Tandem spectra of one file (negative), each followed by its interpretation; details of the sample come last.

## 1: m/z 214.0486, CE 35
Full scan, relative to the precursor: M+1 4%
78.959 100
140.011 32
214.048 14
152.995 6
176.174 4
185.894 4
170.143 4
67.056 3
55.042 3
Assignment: Composition C5H13NO6P-; not identified further. Class: Glycerophospholipids. tR 4.5 min.
Assigned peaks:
- 214.048: C5H13NO6P- (precursor)
- 152.995: C3H6O5P- loss of C2H7NO
- 140.011: C2H7NO4P- loss of C3H6O2
- 78.959: O3P- loss of C5H13NO3

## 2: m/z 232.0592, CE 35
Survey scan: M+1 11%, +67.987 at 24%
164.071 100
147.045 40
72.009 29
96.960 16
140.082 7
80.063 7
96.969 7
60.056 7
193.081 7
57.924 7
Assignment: C9H11NO2, seen as [M-H+HCOONa]-; assigned to Phenylalanine, NC(Cc1ccccc1)C(=O)O. Another ion of the same compound would help confirm this. tR 4.5 min.
Assigned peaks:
- 164.071: C9H10NO2- loss of CHNaO2
- 147.045: C9H7O2- loss of CH4NNaO2
- 72.009: C2H2NO2- loss of C8H9NaO2

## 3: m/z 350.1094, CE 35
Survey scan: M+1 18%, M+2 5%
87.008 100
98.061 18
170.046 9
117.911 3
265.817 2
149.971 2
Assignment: C13H20NO10-; most likely C13H21NO10 as [M-H]-. No structure assigned. Class: Organooxygen compounds. tR 4.5 min.
Assigned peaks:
- 170.046: C7H8NO4- loss of C6H12O6
- 98.061: C5H8NO-
- 87.008: C3H3O3-
Ranked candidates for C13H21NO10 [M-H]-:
- N-Acetyl-9-O-acetylneuraminic acid, CC(=O)NC1C(O)CC(O)(C(=O)O)OC1C(O)C(O)COC(C)=O 0.47
- 7-O-Acetyl-N-acetylneuraminic acid, CC(=O)NC1C(O)CC(O)(C(=O)O)OC1C(OC(C)=O)C(O)CO 0.10
- CC(=O)NC(C(O)CC(=O)C(=O)O)C(O)C(O)C(O)COC(C)=O 0.05
- CC(=O)NC1C(O)CC(O)(C(=O)O)OC1C(O)C(CO)OC(C)=O 0.04
- CC(=O)NC1C(OC(C)=O)CC(O)(C(=O)O)OC1C(O)C(O)CO 0.03
- other 0.31

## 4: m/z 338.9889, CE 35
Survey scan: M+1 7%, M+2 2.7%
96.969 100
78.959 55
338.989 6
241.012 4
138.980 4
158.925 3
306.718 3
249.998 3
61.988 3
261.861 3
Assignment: C6H13O12P2-; most likely C6H14O12P2 as [M-H]-. No structure assigned. tR 4.5 min.
Assigned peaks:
- 338.989: C6H13O12P2- (precursor)
- 241.012: C6H10O8P- loss of H3PO4
- 96.969: H2O4P-
- 78.959: O3P-
Ranked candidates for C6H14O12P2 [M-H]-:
- Fosfructose, O=P(O)(O)OCC1OC(O)(COP(=O)(O)O)C(O)C1O 0.30
- 1,6-di-O-phosphono-fructose, O=C(COP(=O)(O)O)C(O)C(O)C(O)COP(=O)(O)O 0.14
- Fructose 2,6-bisphosphate, O=P(O)(O)OCC1OC(CO)(OP(=O)(O)O)C(O)C1O 0.13
- other 0.43

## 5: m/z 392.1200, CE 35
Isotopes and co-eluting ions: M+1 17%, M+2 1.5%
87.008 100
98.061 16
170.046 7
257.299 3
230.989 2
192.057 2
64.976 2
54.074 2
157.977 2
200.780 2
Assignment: C15H22NO11-; most likely C15H23NO11 as [M-H]-. No structure assigned. Class: Organooxygen compounds. tR 4.5 min.
Assigned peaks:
- 170.046: C7H8NO4-
- 98.061: C5H8NO-
- 87.008: C3H3O3-
Ranked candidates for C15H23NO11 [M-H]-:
- CC(=O)NC1C(O)CC(O)(C(=O)O)OC1C(O)C(COC(C)=O)OC(C)=O 0.18
- CC(=O)NC1C(O)CC(O)(C(=O)O)OC1C(OC(C)=O)C(O)COC(C)=O 0.12
- CC(=O)NC(C(O)CC(=O)C(=O)O)C(O)C(OC(C)=O)C(O)COC(C)=O 0.03
- other 0.67

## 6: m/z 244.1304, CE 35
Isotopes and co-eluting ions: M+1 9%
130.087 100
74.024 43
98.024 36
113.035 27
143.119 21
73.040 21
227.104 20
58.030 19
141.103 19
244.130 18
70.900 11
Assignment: Composition C10H18N3O4-; not identified further. tR 4.5 min.
Assigned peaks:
- 244.130: C10H18N3O4- (precursor)
- 227.104: C10H15N2O4- loss of NH3
- 143.119: C7H15N2O- loss of C3H3NO3
- 141.103: C7H13N2O- loss of C3H5NO3
- 130.087: C6H12NO2- loss of C4H6N2O2
- 113.035: C4H5N2O2- loss of C6H13NO2
- 98.024: C4H4NO2- loss of C6H14N2O2
- 74.024: C2H4NO2- loss of C8H14N2O2
- 73.040: C2H5N2O- loss of C8H13NO3
- 58.030: C2H4NO- loss of C8H14N2O3

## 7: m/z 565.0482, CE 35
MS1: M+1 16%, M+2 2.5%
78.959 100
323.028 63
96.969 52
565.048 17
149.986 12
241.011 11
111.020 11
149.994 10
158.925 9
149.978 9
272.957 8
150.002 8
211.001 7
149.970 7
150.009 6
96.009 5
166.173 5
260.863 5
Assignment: Formula C15H24N2O17P2, ion [M-H]-. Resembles Uridine diphosphate glucose (O=c1nc(O)ccn1C1OC(COP(=O)(O)OP(=O)(O)OC2OC(CO)C(O)C(O)C2O)C(O)C1O) but not peak for peak; possibly an isomer. tR 4.5 min.
Assigned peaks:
- 565.048: C15H23N2O17P2- (precursor)
- 323.028: C9H12N2O9P-
- 241.011: C6H10O8P-
- 211.001: C5H8O7P-
- 111.020: C4H3N2O2-
- 96.969: H2O4P-
- 78.959: O3P-

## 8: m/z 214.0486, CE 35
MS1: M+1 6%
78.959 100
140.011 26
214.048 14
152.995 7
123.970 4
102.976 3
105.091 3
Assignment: Composition C5H13NO6P-; not identified further. Class: Glycerophospholipids. tR 4.6 min.
Assigned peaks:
- 214.048: C5H13NO6P- (precursor)
- 152.995: C3H6O5P- loss of C2H7NO
- 140.011: C2H7NO4P- loss of C3H6O2
- 78.959: O3P- loss of C5H13NO3

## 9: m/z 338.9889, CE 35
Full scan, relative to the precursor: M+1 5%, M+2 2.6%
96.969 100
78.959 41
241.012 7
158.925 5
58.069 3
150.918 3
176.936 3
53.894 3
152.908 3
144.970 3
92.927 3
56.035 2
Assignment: C6H13O12P2-; most likely C6H14O12P2 as [M-H]-. No structure assigned. Class: Organooxygen compounds. tR 4.6 min.
Assigned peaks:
- 241.012: C6H10O8P- loss of H3PO4
- 96.969: H2O4P-
- 78.959: O3P-
Ranked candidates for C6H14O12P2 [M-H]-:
- Fosfructose, O=P(O)(O)OCC1OC(O)(COP(=O)(O)O)C(O)C1O 0.30
- 1,6-di-O-phosphono-fructose, O=C(COP(=O)(O)O)C(O)C(O)C(O)COP(=O)(O)O 0.14
- Fructose 2,6-bisphosphate, O=P(O)(O)OCC1OC(CO)(OP(=O)(O)O)C(O)C1O 0.13
- other 0.43

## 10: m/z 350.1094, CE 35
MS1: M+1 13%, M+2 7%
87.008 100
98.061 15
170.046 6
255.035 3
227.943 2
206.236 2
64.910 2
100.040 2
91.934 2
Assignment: C13H20NO10-; most likely C13H21NO10 as [M-H]-. No structure assigned. tR 4.6 min.
Assigned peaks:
- 170.046: C7H8NO4- loss of C6H12O6
- 98.061: C5H8NO-
- 87.008: C3H3O3-
Ranked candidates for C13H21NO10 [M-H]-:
- N-Acetyl-9-O-acetylneuraminic acid, CC(=O)NC1C(O)CC(O)(C(=O)O)OC1C(O)C(O)COC(C)=O 0.47
- 7-O-Acetyl-N-acetylneuraminic acid, CC(=O)NC1C(O)CC(O)(C(=O)O)OC1C(OC(C)=O)C(O)CO 0.10
- CC(=O)NC(C(O)CC(=O)C(=O)O)C(O)C(O)C(O)COC(C)=O 0.05
- CC(=O)NC1C(O)CC(O)(C(=O)O)OC1C(O)C(CO)OC(C)=O 0.04
- CC(=O)NC1C(OC(C)=O)CC(O)(C(=O)O)OC1C(O)C(O)CO 0.03
- other 0.31

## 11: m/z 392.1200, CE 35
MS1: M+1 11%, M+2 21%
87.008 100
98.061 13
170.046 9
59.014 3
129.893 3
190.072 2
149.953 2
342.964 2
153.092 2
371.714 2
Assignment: C15H22NO11-; most likely C15H23NO11 as [M-H]-. No structure assigned. tR 4.6 min.
Assigned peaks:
- 170.046: C7H8NO4-
- 98.061: C5H8NO-
- 87.008: C3H3O3-
Ranked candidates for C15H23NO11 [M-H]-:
- CC(=O)NC1C(O)CC(O)(C(=O)O)OC1C(O)C(COC(C)=O)OC(C)=O 0.18
- CC(=O)NC1C(O)CC(O)(C(=O)O)OC1C(OC(C)=O)C(O)COC(C)=O 0.12
- CC(=O)NC(C(O)CC(=O)C(=O)O)C(O)C(OC(C)=O)C(O)COC(C)=O 0.03
- other 0.67

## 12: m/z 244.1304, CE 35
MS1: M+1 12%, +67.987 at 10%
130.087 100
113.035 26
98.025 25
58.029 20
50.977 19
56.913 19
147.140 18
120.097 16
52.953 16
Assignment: Composition C10H18N3O4-; not identified further. tR 4.6 min.
Assigned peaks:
- 130.087: C6H12NO2- loss of C4H6N2O2
- 113.035: C4H5N2O2- loss of C6H13NO2
- 98.025: C4H4NO2- loss of C6H14N2O2
- 58.029: C2H4NO- loss of C8H14N2O3

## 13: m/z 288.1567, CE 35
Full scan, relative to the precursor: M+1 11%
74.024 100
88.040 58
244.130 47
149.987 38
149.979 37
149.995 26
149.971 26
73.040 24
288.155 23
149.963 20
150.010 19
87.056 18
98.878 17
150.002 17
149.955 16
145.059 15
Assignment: C12H22N3O5-; most likely C12H23N3O5 as [M-H]-. No structure assigned. tR 4.6 min.
Assigned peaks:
- 288.155: C12H22N3O5- (precursor)
- 244.130: C10H18N3O4- loss of C2H4O
- 88.040: C3H6NO2-
- 87.056: C3H7N2O-
- 74.024: C2H4NO2-
- 73.040: C2H5N2O-

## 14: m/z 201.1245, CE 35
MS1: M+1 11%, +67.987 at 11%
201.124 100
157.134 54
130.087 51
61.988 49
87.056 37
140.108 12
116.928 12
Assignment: [M-H]- of C9H18N2O3. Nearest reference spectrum Ala-Leu, CC(C)CC(NC(=O)C(C)N)C(=O)O; the fit is partial, so an isomer is as likely. Alternative with the same formula: Ala-Ile (CCC(C)C(N=C(O)C(C)N)C(=O)O). tR 4.6 min.
Assigned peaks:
- 201.124: C9H17N2O3- (precursor)
- 157.134: C8H17N2O- loss of CO2
- 140.108: C8H14NO- loss of CH3NO2
- 130.087: C6H12NO2- loss of C3H5NO
- 87.056: C3H7N2O- loss of C6H10O2

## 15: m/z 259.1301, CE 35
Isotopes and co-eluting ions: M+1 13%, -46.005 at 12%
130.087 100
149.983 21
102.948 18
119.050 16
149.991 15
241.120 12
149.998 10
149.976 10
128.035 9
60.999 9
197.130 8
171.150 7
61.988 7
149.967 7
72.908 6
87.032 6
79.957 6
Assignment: Composition C11H19N2O5-; not identified further. tR 4.6 min.
Assigned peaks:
- 241.120: C11H17N2O4- loss of H2O
- 197.130: C10H17N2O2- loss of CH2O3
- 171.150: C9H19N2O- loss of C2O4
- 130.087: C6H12NO2- loss of C5H7NO3
- 128.035: C5H6NO3- loss of C6H13NO2
- 119.050: C8H7O- loss of C3H12N2O4

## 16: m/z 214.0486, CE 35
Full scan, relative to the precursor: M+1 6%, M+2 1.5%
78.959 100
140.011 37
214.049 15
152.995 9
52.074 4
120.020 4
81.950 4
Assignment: Composition C5H13NO6P-; not identified further. tR 4.6 min.
Assigned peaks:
- 214.049: C5H13NO6P- (precursor)
- 152.995: C3H6O5P- loss of C2H7NO
- 140.011: C2H7NO4P- loss of C3H6O2
- 78.959: O3P- loss of C5H13NO3

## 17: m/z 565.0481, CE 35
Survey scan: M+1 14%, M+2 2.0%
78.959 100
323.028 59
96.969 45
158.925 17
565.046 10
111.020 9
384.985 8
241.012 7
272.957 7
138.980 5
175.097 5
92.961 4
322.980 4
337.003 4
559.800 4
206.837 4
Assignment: C15H24N2O17P2, seen as [M-H]-. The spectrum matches Uridine diphosphate glucose, C1(O)C(OP(=O)(O)OP(=O)(O)OCC2OC(n3ccc(O)nc3=O)C(O)C2O)OC(CO)C(O)C1O (MSI level 2). Regioisomers cannot be ruled out by MS2. tR 4.7 min.
Assigned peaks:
- 565.046: C15H23N2O17P2- (precursor)
- 323.028: C9H12N2O9P-
- 241.012: C6H10O8P-
- 138.980: C2H4O5P-
- 111.020: C4H3N2O2-
- 96.969: H2O4P-
- 78.959: O3P-

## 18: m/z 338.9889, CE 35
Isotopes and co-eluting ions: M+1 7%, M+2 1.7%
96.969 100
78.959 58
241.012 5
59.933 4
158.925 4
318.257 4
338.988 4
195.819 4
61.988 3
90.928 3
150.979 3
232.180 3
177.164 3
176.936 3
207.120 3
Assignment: C6H13O12P2-; most likely C6H14O12P2 as [M-H]-. No structure assigned. tR 4.7 min.
Assigned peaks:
- 338.988: C6H13O12P2- (precursor)
- 241.012: C6H10O8P- loss of H3PO4
- 96.969: H2O4P-
- 78.959: O3P-
Ranked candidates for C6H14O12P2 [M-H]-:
- Fosfructose, O=P(O)(O)OCC1OC(O)(COP(=O)(O)O)C(O)C1O 0.30
- 1,6-di-O-phosphono-fructose, O=C(COP(=O)(O)O)C(O)C(O)C(O)COP(=O)(O)O 0.14
- Fructose 2,6-bisphosphate, O=P(O)(O)OCC1OC(CO)(OP(=O)(O)O)C(O)C1O 0.13
- other 0.43

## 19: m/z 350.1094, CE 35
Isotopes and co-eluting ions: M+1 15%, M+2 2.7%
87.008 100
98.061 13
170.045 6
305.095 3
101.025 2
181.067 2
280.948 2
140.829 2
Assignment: C13H20NO10-; most likely C13H21NO10 as [M-H]-. No structure assigned. Class: Organooxygen compounds. tR 4.7 min.
Assigned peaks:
- 170.045: C7H8NO4- loss of C6H12O6
- 98.061: C5H8NO-
- 87.008: C3H3O3-
Ranked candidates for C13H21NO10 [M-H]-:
- N-Acetyl-9-O-acetylneuraminic acid, CC(=O)NC1C(O)CC(O)(C(=O)O)OC1C(O)C(O)COC(C)=O 0.47
- 7-O-Acetyl-N-acetylneuraminic acid, CC(=O)NC1C(O)CC(O)(C(=O)O)OC1C(OC(C)=O)C(O)CO 0.10
- CC(=O)NC(C(O)CC(=O)C(=O)O)C(O)C(O)C(O)COC(C)=O 0.05
- CC(=O)NC1C(O)CC(O)(C(=O)O)OC1C(O)C(CO)OC(C)=O 0.04
- CC(=O)NC1C(OC(C)=O)CC(O)(C(=O)O)OC1C(O)C(O)CO 0.03
- other 0.31

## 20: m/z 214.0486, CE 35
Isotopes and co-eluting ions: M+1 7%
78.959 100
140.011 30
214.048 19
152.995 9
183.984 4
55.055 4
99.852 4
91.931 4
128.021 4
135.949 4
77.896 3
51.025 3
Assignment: Composition C5H13NO6P-; not identified further. tR 4.7 min.
Assigned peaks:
- 214.048: C5H13NO6P- (precursor)
- 152.995: C3H6O5P- loss of C2H7NO
- 140.011: C2H7NO4P- loss of C3H6O2
- 78.959: O3P- loss of C5H13NO3

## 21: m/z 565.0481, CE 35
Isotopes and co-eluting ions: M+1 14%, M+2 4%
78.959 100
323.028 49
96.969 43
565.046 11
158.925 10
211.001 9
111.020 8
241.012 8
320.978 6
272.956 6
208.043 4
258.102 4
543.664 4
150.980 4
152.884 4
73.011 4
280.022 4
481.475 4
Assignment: C15H24N2O17P2, seen as [M-H]-. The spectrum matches Uridine diphosphate glucose, O=c1nc(O)ccn1C1OC(COP(=O)(O)OP(=O)(O)OC2OC(CO)C(O)C(O)C2O)C(O)C1O (MSI level 2). Regioisomers cannot be ruled out by MS2. tR 4.7 min.
Assigned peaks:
- 565.046: C15H23N2O17P2- (precursor)
- 323.028: C9H12N2O9P-
- 320.978: C6H11O11P2-
- 280.022: C8H11NO8P-
- 272.956: C5H7O9P2-
- 241.012: C6H10O8P-
- 211.001: C5H8O7P-
- 150.980: C3H4O5P-
- 111.020: C4H3N2O2-
- 96.969: H2O4P-
- 78.959: O3P-

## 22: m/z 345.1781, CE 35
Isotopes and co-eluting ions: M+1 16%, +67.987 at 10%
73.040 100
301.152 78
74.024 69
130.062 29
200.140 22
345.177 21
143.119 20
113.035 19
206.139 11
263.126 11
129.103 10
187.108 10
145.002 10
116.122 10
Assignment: C14H25N4O6-; most likely C14H26N4O6 as [M-H]-. No structure assigned. tR 4.8 min.
Assigned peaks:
- 345.177: C14H25N4O6- (precursor)
- 301.152: C12H21N4O5- loss of C2H4O
- 263.126: C13H17N3O3-•
- 206.139: C9H20NO4- loss of C5H5N3O2
- 200.140: C9H18N3O2- loss of C5H7NO4
- 187.108: C8H15N2O3- loss of C6H10N2O3
- 143.119: C7H15N2O-
- 130.062: C4H8N3O2-
- 129.103: C6H13N2O-
- 113.035: C4H5N2O2-
- 74.024: C2H4NO2-
- 73.040: C2H5N2O-

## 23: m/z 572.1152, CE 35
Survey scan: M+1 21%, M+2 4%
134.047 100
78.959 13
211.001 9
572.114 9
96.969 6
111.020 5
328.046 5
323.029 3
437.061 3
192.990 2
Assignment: C19H23N7O12P-; most likely C19H24N7O12P as [M-H]-. No structure assigned. tR 4.8 min.
Assigned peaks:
- 572.114: C19H23N7O12P- (precursor)
- 134.047: C5H4N5-
- 111.020: C4H3N2O2-
- 96.969: H2O4P-
- 78.959: O3P-
Ranked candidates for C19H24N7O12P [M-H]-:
- Nc1ncnc2c1ncn2C1OC(CO)C(OP(=O)(O)OCC2OC(n3ccc(=O)[nH]c3=O)C(O)C2O)C1O 0.48
- Uridylyladenosine, Nc1ncnc2c1ncn2C1OC(COP(=O)(O)OC2C(CO)OC(n3ccc(=O)[nH]c3=O)C2O)C(O)C1O 0.15
- Nc1ncnc2c1ncn2C1OC(CO)C(O)C1OP(=O)(O)OCC1OC(n2ccc(=O)[nH]c2=O)C(O)C1O 0.07
- Nc1ncnc2c1ncn2C1OC(COP(=O)(O)OC2C(O)C(CO)OC2n2ccc(O)nc2=O)C(O)C1O 0.05
- other 0.25

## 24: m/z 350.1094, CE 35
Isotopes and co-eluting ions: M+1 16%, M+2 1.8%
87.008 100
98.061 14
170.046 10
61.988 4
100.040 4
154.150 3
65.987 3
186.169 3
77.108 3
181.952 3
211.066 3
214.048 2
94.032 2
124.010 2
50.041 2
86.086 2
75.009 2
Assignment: C13H20NO10-; most likely C13H21NO10 as [M-H]-. No structure assigned. tR 4.8 min.
Assigned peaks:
- 170.046: C7H8NO4- loss of C6H12O6
- 98.061: C5H8NO-
- 87.008: C3H3O3-
Ranked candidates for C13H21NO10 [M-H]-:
- N-Acetyl-9-O-acetylneuraminic acid, CC(=O)NC1C(O)CC(O)(C(=O)O)OC1C(O)C(O)COC(C)=O 0.47
- 7-O-Acetyl-N-acetylneuraminic acid, CC(=O)NC1C(O)CC(O)(C(=O)O)OC1C(OC(C)=O)C(O)CO 0.10
- CC(=O)NC(C(O)CC(=O)C(=O)O)C(O)C(O)C(O)COC(C)=O 0.05
- CC(=O)NC1C(O)CC(O)(C(=O)O)OC1C(O)C(CO)OC(C)=O 0.04
- CC(=O)NC1C(OC(C)=O)CC(O)(C(=O)O)OC1C(O)C(O)CO 0.03
- other 0.31

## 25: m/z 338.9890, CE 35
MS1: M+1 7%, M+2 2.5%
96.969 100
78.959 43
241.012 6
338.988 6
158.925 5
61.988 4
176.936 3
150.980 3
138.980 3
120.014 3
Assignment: C6H13O12P2-; most likely C6H14O12P2 as [M-H]-. No structure assigned. Class: Organooxygen compounds. tR 4.8 min.
Assigned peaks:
- 338.988: C6H13O12P2- (precursor)
- 241.012: C6H10O8P- loss of H3PO4
- 96.969: H2O4P-
- 78.959: O3P-
Ranked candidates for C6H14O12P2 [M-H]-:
- Fosfructose, O=P(O)(O)OCC1OC(O)(COP(=O)(O)O)C(O)C1O 0.30
- 1,6-di-O-phosphono-fructose, O=C(COP(=O)(O)O)C(O)C(O)C(O)COP(=O)(O)O 0.14
- Fructose 2,6-bisphosphate, O=P(O)(O)OCC1OC(CO)(OP(=O)(O)O)C(O)C1O 0.13
- other 0.43

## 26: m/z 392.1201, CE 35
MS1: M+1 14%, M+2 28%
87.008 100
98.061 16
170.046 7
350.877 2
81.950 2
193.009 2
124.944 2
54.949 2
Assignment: C15H22NO11-; most likely C15H23NO11 as [M-H]-. No structure assigned. tR 4.8 min.
Assigned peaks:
- 170.046: C7H8NO4-
- 98.061: C5H8NO-
- 87.008: C3H3O3-
Ranked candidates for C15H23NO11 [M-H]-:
- CC(=O)NC1C(O)CC(O)(C(=O)O)OC1C(O)C(COC(C)=O)OC(C)=O 0.18
- CC(=O)NC1C(O)CC(O)(C(=O)O)OC1C(OC(C)=O)C(O)COC(C)=O 0.12
- CC(=O)NC(C(O)CC(=O)C(=O)O)C(O)C(OC(C)=O)C(O)COC(C)=O 0.03
- other 0.67

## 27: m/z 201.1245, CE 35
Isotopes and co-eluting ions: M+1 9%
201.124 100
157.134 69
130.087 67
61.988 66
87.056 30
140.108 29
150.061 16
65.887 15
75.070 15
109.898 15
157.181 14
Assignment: Composition C9H17N2O3-; not identified further. tR 4.8 min.
Assigned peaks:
- 201.124: C9H17N2O3- (precursor)
- 157.134: C8H17N2O- loss of CO2
- 140.108: C8H14NO- loss of CH3NO2
- 130.087: C6H12NO2- loss of C3H5NO
- 87.056: C3H7N2O- loss of C6H10O2

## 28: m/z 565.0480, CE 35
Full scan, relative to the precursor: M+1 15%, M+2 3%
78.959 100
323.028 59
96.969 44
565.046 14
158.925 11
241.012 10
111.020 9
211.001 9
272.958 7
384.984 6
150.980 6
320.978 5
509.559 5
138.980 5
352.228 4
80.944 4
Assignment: Putatively Uridine diphosphate glucose (C15H24N2O17P2, [M-H]-): O=c1nc(O)ccn1C1OC(COP(=O)(O)OP(=O)(O)OC2OC(CO)C(O)C(O)C2O)C(O)C1O Regioisomers cannot be ruled out by MS2. tR 4.8 min.
Assigned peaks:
- 565.046: C15H23N2O17P2- (precursor)
- 384.984: C9H11N2O11P2- loss of C6H12O6
- 323.028: C9H12N2O9P-
- 320.978: C6H11O11P2-
- 241.012: C6H10O8P-
- 211.001: C5H8O7P-
- 150.980: C3H4O5P-
- 138.980: C2H4O5P-
- 111.020: C4H3N2O2-
- 96.969: H2O4P-
- 78.959: O3P-

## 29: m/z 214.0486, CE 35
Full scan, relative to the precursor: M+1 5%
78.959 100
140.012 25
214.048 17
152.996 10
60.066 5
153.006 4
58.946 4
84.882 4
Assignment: Composition C5H13NO6P-; not identified further. Class: Glycerophospholipids. tR 4.8 min.
Assigned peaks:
- 214.048: C5H13NO6P- (precursor)
- 152.996: C3H6O5P- loss of C2H7NO
- 140.012: C2H7NO4P- loss of C3H6O2
- 78.959: O3P- loss of C5H13NO3

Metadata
Organism: Homo sapiens
MS platform: Thermo Fusion Tribrid Orbitrap
Clinical group: non-IBD control
Treatment: none (non-IBD control)
Material: colon biopsy
Sample: factor: Control; sample source: Biopsy; chromatography: Reversed phase; ACQUITY UPLC CSH C18 (100 x 1 mm, 1.7 um)
Project: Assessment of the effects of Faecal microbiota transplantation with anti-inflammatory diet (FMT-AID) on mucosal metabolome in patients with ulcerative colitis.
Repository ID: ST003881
